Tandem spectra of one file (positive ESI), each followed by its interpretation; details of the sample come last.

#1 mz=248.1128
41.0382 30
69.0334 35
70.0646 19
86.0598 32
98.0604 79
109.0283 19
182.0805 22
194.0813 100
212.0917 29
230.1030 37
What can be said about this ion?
C10H18NO6+; most likely C10H17NO6 as [M+H]+. No structure assigned.
Fragment ions: 41.0382: C3H5+ | 69.0334: C4H5O+ loss of C6H13NO5 | 70.0646: C4H8N+ loss of C6H10O6 | 86.0598: C4H8NO+ loss of C6H10O5 | 98.0604: C5H8NO+ loss of C5H10O5 | 109.0283: C6H5O2+ loss of C4H13NO4 | 182.0805: C9H12NO3+ loss of CH6O3 | 194.0813: C10H12NO3+ loss of 3 H2O | 212.0917: C10H14NO4+ loss of 2 H2O | 230.1030: C10H16NO5+ loss of H2O
Chance of each structure for C10H17NO6 [M+H]+: 1-[(2,3,4,5-tetrahydroxyoxan-2-yl)methyl]pyrrolidin-2-one, O=C1CCCN1CC1(O)OCC(O)C(O)C1O (0.24) | O=C1CCCN1CC1(O)OC(CO)C(O)C1O (in silico) (0.09) | other (0.67)

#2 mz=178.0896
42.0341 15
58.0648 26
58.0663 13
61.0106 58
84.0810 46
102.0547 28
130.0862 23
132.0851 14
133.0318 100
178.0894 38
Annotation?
C7H16NO2S+; most likely C7H15NO2S as [M+H]+. No structure assigned. Class: Carboxylic acids and derivatives.
Fragment ions: 42.0341: C2H4N+ loss of C5H12O2S | 58.0648: C3H8N+ loss of C4H8O2S | 61.0106: C2H5S+ loss of C5H11NO2 | 84.0810: C5H10N+ loss of C2H6O2S | 102.0547: C4H8NO2+ loss of C3H8S | 130.0862: C6H12NO2+ loss of CH4S | 132.0851: C6H14NS+ loss of CH2O2 | 133.0318: C5H9O2S+ loss of C2H7N | 178.0894: C7H16NO2S+ precursor
Chance of each structure for C7H15NO2S [M+H]+: 2-(dimethylamino)-4-methylsulfanylbutanoic acid, CSCCC(C(=O)O)N(C)C (0.35) | 2-(ethylamino)-4-methylsulfanylbutanoic acid, CCNC(CCSC)C(=O)O (0.06) | other (0.59)

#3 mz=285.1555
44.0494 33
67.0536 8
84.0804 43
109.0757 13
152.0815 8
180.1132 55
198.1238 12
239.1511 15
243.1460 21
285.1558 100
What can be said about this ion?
Ion C12H21N4O4+; neutral C12H20N4O4, RDBE 5; structure open.
Fragment ions: 44.0494: C2H6N+ | 67.0536: C5H7+ | 84.0804: C5H10N+ | 109.0757: C6H9N2+ loss of C6H12N2O4 | 152.0815: C7H10N3O+ loss of C5H11NO3 | 180.1132: C9H14N3O+ loss of C3H7NO3 | 198.1238: C9H16N3O2+ loss of C3H5NO2 | 239.1511: C11H19N4O2+ loss of CH2O2 | 243.1460: C10H19N4O3+ loss of C2H2O | 285.1558: C12H21N4O4+ precursor
